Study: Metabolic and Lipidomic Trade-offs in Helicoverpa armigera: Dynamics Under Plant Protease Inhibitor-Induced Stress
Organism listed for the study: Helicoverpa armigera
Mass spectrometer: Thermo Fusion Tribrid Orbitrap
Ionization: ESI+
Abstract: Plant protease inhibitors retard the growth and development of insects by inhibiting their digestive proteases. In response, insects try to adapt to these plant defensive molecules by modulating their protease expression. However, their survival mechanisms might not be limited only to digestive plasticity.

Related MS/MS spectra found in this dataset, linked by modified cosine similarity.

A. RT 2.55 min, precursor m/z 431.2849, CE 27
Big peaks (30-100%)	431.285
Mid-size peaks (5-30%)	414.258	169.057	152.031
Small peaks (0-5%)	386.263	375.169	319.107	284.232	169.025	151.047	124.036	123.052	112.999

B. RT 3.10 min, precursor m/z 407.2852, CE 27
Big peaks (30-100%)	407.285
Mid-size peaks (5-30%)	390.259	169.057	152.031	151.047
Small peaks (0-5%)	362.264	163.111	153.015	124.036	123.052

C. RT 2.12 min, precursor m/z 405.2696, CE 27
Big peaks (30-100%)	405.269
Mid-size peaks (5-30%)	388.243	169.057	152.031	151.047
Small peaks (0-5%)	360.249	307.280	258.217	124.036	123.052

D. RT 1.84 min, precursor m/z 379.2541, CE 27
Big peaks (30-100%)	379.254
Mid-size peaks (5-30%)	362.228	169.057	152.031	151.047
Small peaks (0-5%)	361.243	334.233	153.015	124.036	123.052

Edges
D to B: +28.031, +C2H4
C to B: +2.016, +H2
B to A: +24.000, +C2

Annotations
B: [M+Na]+ of C21H40N2O4. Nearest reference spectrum Gln-C16:0, CCCCCCCCCCCCCCCC(=O)NC(CCC(N)=O)C(=O)O; the fit is partial, so an isomer is as likely. The spectrum does not place double bonds or branches.
D: C19H36N2O4, [M+Na]+: Gln-C14:0 or an isomer (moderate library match). CCCCCCCCCCCCCC(=O)NC(CCC(N)=O)C(=O)O Branching and double-bond position are not determined by this spectrum.
C: B -H2, so C21H38N2O4 as [M+Na]+; structure inferred from the neighbour only. Probably two fewer hydrogens (one more ring or double bond); the site is not known.
A: Fragment formulas: 414.258 C23H37NNaO4+, 386.263 C22H37NNaO3+, 169.057 C5H10N2NaO3+, 152.031 C5H7NNaO3+, 151.047 C5H8N2NaO2+, 123.052 C4H8N2NaO+. Likely formula C23H40N2O4 ([M+Na]+, ion C23H40N2NaO4+). Confidence 0.99.
